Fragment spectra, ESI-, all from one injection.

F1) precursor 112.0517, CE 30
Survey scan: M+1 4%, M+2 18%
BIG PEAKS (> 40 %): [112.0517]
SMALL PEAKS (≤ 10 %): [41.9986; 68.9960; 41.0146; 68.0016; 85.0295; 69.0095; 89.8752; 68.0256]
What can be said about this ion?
C4H6N3O-; most likely C4H7N3O as [M-H]-. No structure assigned. (p = 0.99). Eluted at 430 s.
Ranked candidates for C4H7N3O [M-H]-: Creatinine, CN1CC(=O)NC1=N (0.10) | something else (0.90)
Fragment ions: 112.0517 C4H6N3O- precursor | 69.0095 C2HN2O- loss of C2H5N | 68.0016 C2N2O-• | 41.9986 CNO- loss of C3H6N2

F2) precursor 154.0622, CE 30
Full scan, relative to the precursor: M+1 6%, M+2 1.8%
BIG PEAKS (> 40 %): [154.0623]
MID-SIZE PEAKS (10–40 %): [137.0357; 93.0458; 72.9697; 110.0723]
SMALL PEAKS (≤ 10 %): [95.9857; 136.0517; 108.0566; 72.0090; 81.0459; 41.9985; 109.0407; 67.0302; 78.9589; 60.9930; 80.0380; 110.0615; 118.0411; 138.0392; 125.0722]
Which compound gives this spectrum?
The ion is C6H8N3O2-. Class: Carboxylic acids and derivatives. (p = 1.00). Eluted at 432 s.
Fragment ions: 154.0623 C6H8N3O2- precursor | 137.0357 C6H5N2O2- loss of NH3 | 136.0517 C6H6N3O- loss of H2O | 118.0411 C6H4N3- loss of 2 H2O | 110.0723 C5H8N3- loss of CO2 | 109.0407 C5H5N2O- loss of CH3NO | 108.0566 C5H6N3- loss of CH2O2 | 93.0458 C5H5N2- loss of CH3NO2 | 81.0459 C4H5N2- loss of C2H3NO2 | 72.0090 C2H2NO2- loss of C4H6N2 | 67.0302 C3H3N2- loss of C3H5NO2 | 41.9985 CNO- loss of C5H8N2O

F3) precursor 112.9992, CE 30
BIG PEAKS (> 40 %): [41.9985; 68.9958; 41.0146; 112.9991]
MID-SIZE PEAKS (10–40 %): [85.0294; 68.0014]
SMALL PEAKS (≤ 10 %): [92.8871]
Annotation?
C3HN2O3-; most likely C3H2N2O3 as [M-H]-. No structure assigned. (p = 0.97). Eluted at 432 s.
Ranked candidates for C3H2N2O3 [M-H]-: Parabanic acid, O=C1NC(=O)C(=O)N1 (0.20) | 5-imino-1,3-oxazolidine-2,4-dione, N=C1OC(=O)NC1=O (0.05) | something else (0.75)
Fragment ions: 112.9991 C3HN2O3- precursor | 68.0014 C2N2O-• | 41.9985 CNO- loss of C2HNO2

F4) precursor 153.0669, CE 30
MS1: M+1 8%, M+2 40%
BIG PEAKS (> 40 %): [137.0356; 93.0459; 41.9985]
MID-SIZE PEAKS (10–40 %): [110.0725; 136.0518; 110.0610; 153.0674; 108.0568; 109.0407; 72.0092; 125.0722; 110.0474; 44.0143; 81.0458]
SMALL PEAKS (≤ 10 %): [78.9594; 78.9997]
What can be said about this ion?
The ion is C7H9N2O2-. (p = 1.00). Eluted at 432 s.
Fragment ions: 153.0674 C7H9N2O2- precursor | 137.0356 C6H5N2O2- loss of CH4 | 125.0722 C6H9N2O- loss of CO | 110.0610 C6H8NO- loss of HNCO | 109.0407 C5H5N2O- loss of C2H4O | 93.0459 C5H5N2- loss of C2H4O2 | 81.0458 C4H5N2- loss of C3H4O2 | 72.0092 C2H2NO2- loss of C5H7N | 44.0143 CH2NO- loss of C6H7NO | 41.9985 CNO- loss of C6H9NO

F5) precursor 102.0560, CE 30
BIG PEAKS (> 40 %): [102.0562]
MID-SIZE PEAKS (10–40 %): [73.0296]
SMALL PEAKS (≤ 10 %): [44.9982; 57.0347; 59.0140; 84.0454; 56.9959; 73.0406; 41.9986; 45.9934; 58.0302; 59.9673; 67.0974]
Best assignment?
C4H8NO2-; most likely C4H9NO2 as [M-H]-. No structure assigned. (p = 0.96). Eluted at 433 s.
Ranked candidates for C4H9NO2 [M-H]-: gamma-Aminobutyric acid, NCCCC(=O)O (0.30) | 2-hydroxybutanamide, CCC(O)C(N)=O (0.06) | something else (0.64)
Fragment ions: 102.0562 C4H8NO2- precursor | 84.0454 C4H6NO- loss of H2O | 73.0296 C3H5O2- loss of CH3N | 59.0140 C2H3O2- loss of C2H5N | 58.0302 C2H4NO- loss of C2H4O | 57.0347 C3H5O- loss of CH3NO | 44.9982 CHO2- loss of C3H7N | 41.9986 CNO- loss of C3H8O

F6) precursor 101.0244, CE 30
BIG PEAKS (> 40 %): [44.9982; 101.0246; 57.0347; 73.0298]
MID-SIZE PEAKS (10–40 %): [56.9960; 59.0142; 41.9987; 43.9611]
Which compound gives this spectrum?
The ion is C4H5O3-. (p = 1.00). Eluted at 435 s.
Fragment ions: 101.0246 C4H5O3- precursor | 73.0298 C3H5O2- loss of CO | 59.0142 C2H3O2- loss of C2H2O | 57.0347 C3H5O- loss of CO2 | 44.9982 CHO2- loss of C3H4O

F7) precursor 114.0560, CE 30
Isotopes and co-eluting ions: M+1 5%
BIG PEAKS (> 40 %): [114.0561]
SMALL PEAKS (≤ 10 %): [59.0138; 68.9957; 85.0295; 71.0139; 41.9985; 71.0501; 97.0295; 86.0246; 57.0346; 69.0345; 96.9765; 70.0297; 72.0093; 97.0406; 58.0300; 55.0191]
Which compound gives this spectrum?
The ion is C5H8NO2-. (p = 1.00). Eluted at 435 s.
Fragment ions: 114.0561 C5H8NO2- precursor | 97.0295 C5H5O2- loss of NH3 | 86.0246 C3H4NO2- loss of C2H4 | 85.0295 C4H5O2- loss of CH3N | 72.0093 C2H2NO2- loss of C3H6 | 71.0501 C4H7O- loss of HNCO | 71.0139 C3H3O2- loss of C2H5N | 70.0297 C3H4NO- loss of C2H4O | 69.0345 C4H5O- loss of CH3NO | 59.0138 C2H3O2- loss of C3H5N | 58.0300 C2H4NO- loss of C3H4O | 57.0346 C3H5O- loss of C2H3NO | 55.0191 C3H3O- loss of C2H5NO | 41.9985 CNO- loss of C4H8O

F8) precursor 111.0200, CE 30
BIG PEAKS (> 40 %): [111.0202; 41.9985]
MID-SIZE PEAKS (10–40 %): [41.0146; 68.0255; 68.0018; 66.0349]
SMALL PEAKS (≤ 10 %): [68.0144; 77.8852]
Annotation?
C4H3N2O2-; most likely C4H4N2O2 as [M-H]-. No structure assigned. (p = 0.98). Eluted at 435 s.
Ranked candidates for C4H4N2O2 [M-H]-: Uracil, O=c1cc[nH]c(=O)[nH]1 (0.23) | 5-methylimidazole-2,4-dione, CC1=NC(=O)NC1=O (0.08) | something else (0.69)
Fragment ions: 111.0202 C4H3N2O2- precursor | 68.0144 C3H2NO- loss of HNCO | 68.0018 C2N2O-• | 41.9985 CNO- loss of C3H3NO

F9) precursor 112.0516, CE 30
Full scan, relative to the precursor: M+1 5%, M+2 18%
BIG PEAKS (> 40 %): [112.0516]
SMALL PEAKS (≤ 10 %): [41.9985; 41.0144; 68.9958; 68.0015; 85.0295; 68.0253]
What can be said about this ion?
C4H6N3O-; most likely C4H7N3O as [M-H]-. No structure assigned. (p = 1.00). Eluted at 435 s.
Ranked candidates for C4H7N3O [M-H]-: Creatinine, CN1CC(=O)NC1=N (0.10) | something else (0.90)
Fragment ions: 112.0516 C4H6N3O- precursor | 68.0015 C2N2O-• | 41.9985 CNO- loss of C3H6N2

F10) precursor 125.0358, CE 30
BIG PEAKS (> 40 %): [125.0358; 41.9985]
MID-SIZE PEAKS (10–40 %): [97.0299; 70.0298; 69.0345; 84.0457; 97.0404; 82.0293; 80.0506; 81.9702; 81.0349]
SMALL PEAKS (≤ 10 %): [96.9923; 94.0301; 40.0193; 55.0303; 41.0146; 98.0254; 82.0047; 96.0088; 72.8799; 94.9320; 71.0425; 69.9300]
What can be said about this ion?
The ion is C5H5N2O2-. (p = 0.95). Eluted at 436 s.
Fragment ions: 125.0358 C5H5N2O2- precursor | 98.0254 C4H4NO2- loss of HCN | 97.0404 C4H5N2O- loss of CO | 96.0088 C4H2NO2- loss of CH3N | 82.0293 C4H4NO- loss of HNCO | 70.0298 C3H4NO- loss of C2HNO | 69.0345 C4H5O- loss of CN2O | 55.0303 C2H3N2- loss of C3H2O2 | 41.9985 CNO- loss of C4H5NO | 40.0193 C2H2N- loss of C3H3NO2

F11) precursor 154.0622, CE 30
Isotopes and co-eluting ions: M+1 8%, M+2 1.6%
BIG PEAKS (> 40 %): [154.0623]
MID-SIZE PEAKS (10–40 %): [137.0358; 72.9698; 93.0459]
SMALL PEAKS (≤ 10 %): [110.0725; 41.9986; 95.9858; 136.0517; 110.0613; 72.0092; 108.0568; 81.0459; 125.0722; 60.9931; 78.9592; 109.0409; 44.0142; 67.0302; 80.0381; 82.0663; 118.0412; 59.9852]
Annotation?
The ion is C6H8N3O2-. (p = 1.00). Eluted at 437 s.
Fragment ions: 154.0623 C6H8N3O2- precursor | 137.0358 C6H5N2O2- loss of NH3 | 136.0517 C6H6N3O- loss of H2O | 118.0412 C6H4N3- loss of 2 H2O | 110.0725 C5H8N3- loss of CO2 | 109.0409 C5H5N2O- loss of CH3NO | 108.0568 C5H6N3- loss of CH2O2 | 93.0459 C5H5N2- loss of CH3NO2 | 82.0663 C5H8N- loss of CN2O2 | 81.0459 C4H5N2- loss of C2H3NO2 | 72.0092 C2H2NO2- loss of C4H6N2 | 67.0302 C3H3N2- loss of C3H5NO2 | 44.0142 CH2NO- loss of C5H6N2O | 41.9986 CNO- loss of C5H8N2O

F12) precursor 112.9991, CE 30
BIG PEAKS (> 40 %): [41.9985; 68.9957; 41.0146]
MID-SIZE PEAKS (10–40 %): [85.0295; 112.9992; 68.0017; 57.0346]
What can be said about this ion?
C3HN2O3-; most likely C3H2N2O3 as [M-H]-. No structure assigned. (p = 0.97). Eluted at 438 s.
Ranked candidates for C3H2N2O3 [M-H]-: Parabanic acid, O=C1NC(=O)C(=O)N1 (0.20) | 5-imino-1,3-oxazolidine-2,4-dione, N=C1OC(=O)NC1=O (0.05) | something else (0.75)
Fragment ions: 112.9992 C3HN2O3- precursor | 68.0017 C2N2O-• | 41.9985 CNO- loss of C2HNO2

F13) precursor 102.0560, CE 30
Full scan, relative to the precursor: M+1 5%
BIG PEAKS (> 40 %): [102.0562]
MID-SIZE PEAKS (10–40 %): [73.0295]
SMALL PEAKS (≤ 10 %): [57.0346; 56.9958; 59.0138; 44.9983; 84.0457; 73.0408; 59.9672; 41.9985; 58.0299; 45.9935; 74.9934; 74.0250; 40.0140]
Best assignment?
C4H8NO2-; most likely C4H9NO2 as [M-H]-. No structure assigned. (p = 0.96). Eluted at 439 s.
Ranked candidates for C4H9NO2 [M-H]-: gamma-Aminobutyric acid, NCCCC(=O)O (0.30) | 2-hydroxybutanamide, CCC(O)C(N)=O (0.06) | something else (0.64)
Fragment ions: 102.0562 C4H8NO2- precursor | 84.0457 C4H6NO- loss of H2O | 74.0250 C2H4NO2- loss of C2H4 | 73.0295 C3H5O2- loss of CH3N | 59.0138 C2H3O2- loss of C2H5N | 58.0299 C2H4NO- loss of C2H4O | 57.0346 C3H5O- loss of CH3NO | 44.9983 CHO2- loss of C3H7N | 41.9985 CNO- loss of C3H8O

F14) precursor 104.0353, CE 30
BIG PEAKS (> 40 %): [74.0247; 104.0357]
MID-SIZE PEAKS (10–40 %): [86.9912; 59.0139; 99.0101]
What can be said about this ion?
C3H6NO3-; most likely C3H7NO3 as [M-H]-. No structure assigned. (p = 0.91). Eluted at 439 s.
Ranked candidates for C3H7NO3 [M-H]-: SERINE, NC(CO)C(=O)O (0.25) | N,2-dihydroxy-N-methylacetamide, CN(O)C(=O)CO (in silico) (0.07) | something else (0.68)
Fragment ions: 104.0357 C3H6NO3- precursor | 74.0247 C2H4NO2- loss of CH2O | 59.0139 C2H3O2- loss of CH3NO

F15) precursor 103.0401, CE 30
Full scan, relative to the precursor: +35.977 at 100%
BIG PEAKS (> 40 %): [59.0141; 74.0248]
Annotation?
The ion is C4H7O3-. (p = 0.98). Eluted at 439 s.
Fragment ions: 59.0141 C2H3O2- loss of C2H4O

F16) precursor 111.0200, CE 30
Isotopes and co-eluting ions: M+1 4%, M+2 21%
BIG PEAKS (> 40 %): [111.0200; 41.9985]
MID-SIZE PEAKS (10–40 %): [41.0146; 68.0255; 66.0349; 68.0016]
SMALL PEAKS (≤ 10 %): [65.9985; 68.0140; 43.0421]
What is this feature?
C4H3N2O2-; most likely C4H4N2O2 as [M-H]-. No structure assigned. (p = 0.98). Eluted at 441 s.
Ranked candidates for C4H4N2O2 [M-H]-: Uracil, O=c1cc[nH]c(=O)[nH]1 (0.23) | 5-methylimidazole-2,4-dione, CC1=NC(=O)NC1=O (0.08) | something else (0.69)
Fragment ions: 111.0200 C4H3N2O2- precursor | 68.0140 C3H2NO- loss of HNCO | 68.0016 C2N2O-• | 65.9985 C3NO- loss of CH3NO | 41.9985 CNO- loss of C3H3NO

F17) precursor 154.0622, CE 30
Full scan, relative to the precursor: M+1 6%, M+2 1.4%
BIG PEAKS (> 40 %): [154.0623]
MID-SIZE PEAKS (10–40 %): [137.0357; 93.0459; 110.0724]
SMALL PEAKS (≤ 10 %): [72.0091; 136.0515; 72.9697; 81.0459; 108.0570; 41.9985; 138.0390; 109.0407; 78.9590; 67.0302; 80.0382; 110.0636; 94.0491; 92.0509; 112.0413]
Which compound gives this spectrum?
Level 2: histidine | C6H9N3O2 | [M-H]- | NC(Cc1cnc[nH]1)C(=O)O. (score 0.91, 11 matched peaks). Eluted at 441 s.
Fragment ions: 154.0623 C6H8N3O2- precursor | 137.0357 C6H5N2O2- loss of NH3 | 136.0515 C6H6N3O- loss of H2O | 110.0724 C5H8N3- loss of CO2 | 109.0407 C5H5N2O- loss of CH3NO | 108.0570 C5H6N3- loss of CH2O2 | 93.0459 C5H5N2- loss of CH3NO2 | 81.0459 C4H5N2- from *Cc1cnc[nH]1 | 72.0091 C2H2NO2- loss of C4H6N2 | 67.0302 C3H3N2- loss of C3H5NO2 | 41.9985 CNO- loss of C5H8N2O

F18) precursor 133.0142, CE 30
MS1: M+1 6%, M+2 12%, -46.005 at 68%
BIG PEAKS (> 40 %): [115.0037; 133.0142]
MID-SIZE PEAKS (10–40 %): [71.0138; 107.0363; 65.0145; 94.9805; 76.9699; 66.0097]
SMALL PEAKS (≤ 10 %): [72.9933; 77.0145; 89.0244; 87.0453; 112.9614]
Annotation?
The ion is C4H5O5-. (p = 1.00). Eluted at 443 s.
Fragment ions: 133.0142 C4H5O5- precursor | 115.0037 C4H3O4- loss of H2O | 89.0244 C3H5O3- loss of CO2 | 72.9933 C2HO3- loss of C2H4O2 | 71.0138 C3H3O2- loss of CH2O3

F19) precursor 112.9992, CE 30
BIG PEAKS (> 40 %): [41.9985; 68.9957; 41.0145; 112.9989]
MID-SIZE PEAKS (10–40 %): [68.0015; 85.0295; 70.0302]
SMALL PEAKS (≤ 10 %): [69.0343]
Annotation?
C3HN2O3-; most likely C3H2N2O3 as [M-H]-. No structure assigned. (p = 0.96). Eluted at 443 s.
Ranked candidates for C3H2N2O3 [M-H]-: Parabanic acid, O=C1NC(=O)C(=O)N1 (0.20) | 5-imino-1,3-oxazolidine-2,4-dione, N=C1OC(=O)NC1=O (0.05) | something else (0.75)
Fragment ions: 112.9989 C3HN2O3- precursor | 68.0015 C2N2O-• | 41.9985 CNO- loss of C2HNO2

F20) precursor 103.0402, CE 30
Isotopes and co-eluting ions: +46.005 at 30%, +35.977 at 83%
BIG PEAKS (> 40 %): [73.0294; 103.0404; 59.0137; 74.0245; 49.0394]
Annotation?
The ion is C4H7O3-. (p = 0.99). Eluted at 444 s.
Fragment ions: 103.0404 C4H7O3- precursor | 73.0294 C3H5O2- loss of CH2O | 59.0137 C2H3O2- loss of C2H4O

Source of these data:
Instrument: Thermo Orbitrap Exploris 120
Run type: pooled QC
Sample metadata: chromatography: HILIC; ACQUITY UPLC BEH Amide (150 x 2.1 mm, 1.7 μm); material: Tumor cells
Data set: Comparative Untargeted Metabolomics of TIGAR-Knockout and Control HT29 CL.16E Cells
